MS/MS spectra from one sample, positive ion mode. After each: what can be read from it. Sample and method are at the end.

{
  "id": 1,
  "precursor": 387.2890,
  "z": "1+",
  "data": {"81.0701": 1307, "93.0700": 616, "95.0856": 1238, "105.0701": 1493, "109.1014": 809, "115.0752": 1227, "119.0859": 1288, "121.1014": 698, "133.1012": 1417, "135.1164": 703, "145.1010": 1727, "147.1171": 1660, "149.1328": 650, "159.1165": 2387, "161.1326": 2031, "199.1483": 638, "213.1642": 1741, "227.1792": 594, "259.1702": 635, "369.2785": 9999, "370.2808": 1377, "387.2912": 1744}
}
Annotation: Composition C25H39O3+; not identified further. Likely class: Steroids and steroid derivatives. Estimated probability 1.00. tR 316 s.
Annotated peaks: 81.0701: C6H9+; 93.0700: C7H9+; 95.0856: C7H11+; 105.0701: C8H9+; 109.1014: C8H13+; 115.0752: C6H11O2+; 119.0859: C9H11+; 121.1014: C9H13+; 133.1012: C10H13+; 135.1164: C10H15+; 145.1010: C11H13+; 147.1171: C11H15+; 149.1328: C11H17+; 159.1165: C12H15+; 161.1326: C12H17+; 199.1483: C15H19+; 213.1642: C16H21+; 227.1792: C17H23+; 259.1702: C17H23O2+; 369.2785: C25H37O2+; 387.2912: C25H39O3+ (precursor)

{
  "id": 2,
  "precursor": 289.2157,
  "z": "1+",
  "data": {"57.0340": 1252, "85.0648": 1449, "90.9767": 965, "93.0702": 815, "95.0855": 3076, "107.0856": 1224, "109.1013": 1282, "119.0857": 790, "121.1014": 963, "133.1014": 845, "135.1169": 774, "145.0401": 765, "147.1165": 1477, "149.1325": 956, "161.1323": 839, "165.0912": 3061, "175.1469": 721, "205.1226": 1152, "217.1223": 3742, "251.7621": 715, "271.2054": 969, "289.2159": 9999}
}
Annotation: Composition C19H29O2+; not identified further. Estimated probability 1.00. tR 309 s.
Annotated peaks: 57.0340: C3H5O+; 85.0648: C5H9O+; 93.0702: C7H9+; 95.0855: C7H11+; 107.0856: C8H11+; 109.1013: C8H13+; 119.0857: C9H11+; 121.1014: C9H13+; 133.1014: C10H13+; 135.1169: C10H15+; 147.1165: C11H15+; 149.1325: C11H17+; 161.1323: C12H17+; 165.0912: C10H13O2+; 205.1226: C13H17O2+; 217.1223: C14H17O2+; 271.2054: C19H27O+; 289.2159: C19H29O2+ (precursor)

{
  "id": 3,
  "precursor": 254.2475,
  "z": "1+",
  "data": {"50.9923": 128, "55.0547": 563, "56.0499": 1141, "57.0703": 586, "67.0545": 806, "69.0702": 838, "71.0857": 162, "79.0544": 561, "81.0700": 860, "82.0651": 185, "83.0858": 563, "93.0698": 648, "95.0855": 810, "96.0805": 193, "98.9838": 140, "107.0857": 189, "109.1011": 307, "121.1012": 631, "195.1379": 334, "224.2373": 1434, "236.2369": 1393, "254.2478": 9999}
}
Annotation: Composition C16H32NO+; not identified further. Estimated probability 1.00. tR 314 s.
Annotated peaks: 55.0547: C4H7+; 56.0499: C3H6N+; 57.0703: C4H9+; 67.0545: C5H7+; 69.0702: C5H9+; 71.0857: C5H11+; 79.0544: C6H7+; 81.0700: C6H9+; 82.0651: C5H8N+; 83.0858: C6H11+; 93.0698: C7H9+; 95.0855: C7H11+; 96.0805: C6H10N+; 107.0857: C8H11+; 109.1011: C8H13+; 121.1012: C9H13+; 224.2373: C15H30N+; 236.2369: C16H30N+; 254.2478: C16H32NO+ (precursor)

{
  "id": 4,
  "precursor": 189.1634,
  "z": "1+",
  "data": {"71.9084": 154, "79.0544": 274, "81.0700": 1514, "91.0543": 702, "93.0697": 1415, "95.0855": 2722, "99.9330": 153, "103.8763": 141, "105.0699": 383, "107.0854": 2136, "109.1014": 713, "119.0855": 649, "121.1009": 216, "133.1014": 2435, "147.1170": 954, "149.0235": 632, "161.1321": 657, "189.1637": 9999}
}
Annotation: Composition C14H21+; not identified further. Estimated probability 1.00. tR 309 s.
Annotated peaks: 79.0544: C6H7+; 81.0700: C6H9+; 91.0543: C7H7+; 93.0697: C7H9+; 95.0855: C7H11+; 105.0699: C8H9+; 107.0854: C8H11+; 109.1014: C8H13+; 119.0855: C9H11+; 121.1009: C9H13+; 133.1014: C10H13+; 147.1170: C11H15+; 161.1321: C12H17+; 189.1637: C14H21+ (precursor)

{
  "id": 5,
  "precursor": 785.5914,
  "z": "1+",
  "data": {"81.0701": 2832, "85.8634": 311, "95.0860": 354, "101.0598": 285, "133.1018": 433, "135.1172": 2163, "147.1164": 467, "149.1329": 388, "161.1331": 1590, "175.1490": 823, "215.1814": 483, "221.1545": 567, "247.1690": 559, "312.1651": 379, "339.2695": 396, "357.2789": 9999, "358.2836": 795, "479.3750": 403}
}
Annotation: Composition C48H81O8+; not identified further. Likely class: Steroids and steroid derivatives. Estimated probability 1.00. tR 308 s.
Annotated peaks: 81.0701: C6H9+; 133.1018: C10H13+; 135.1172: C10H15+; 147.1164: C11H15+; 161.1331: C12H17+; 175.1490: C13H19+; 221.1545: C14H21O2+; 247.1690: C16H23O2+; 357.2789: C24H37O2+
Candidates for C24H40O4 [2M+H]+, with the chance of each: Hyodeoxycholic acid, CC(CCC(=O)O)C1CCC2C3CC(O)C4CC(O)CCC4(C)C3CCC12C 30%; ChenoDeoxyCholic acid, CC(CCC(=O)O)C1CCC2C3C(O)CC4CC(O)CCC4(C)C3CCC12C 12%; CC(CCC(=O)O)C1CCC2C3CCC4CC(O)CCC4(C)C3C(O)CC12C 4%; not listed 54%

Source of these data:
Source: Rattus norvegicus
Instrument: Q Exactive
Preparation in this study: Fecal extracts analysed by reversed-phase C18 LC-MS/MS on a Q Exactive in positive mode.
Material: feces
Treatment: control diet
Data set: ONR Primary - Rat - fecal
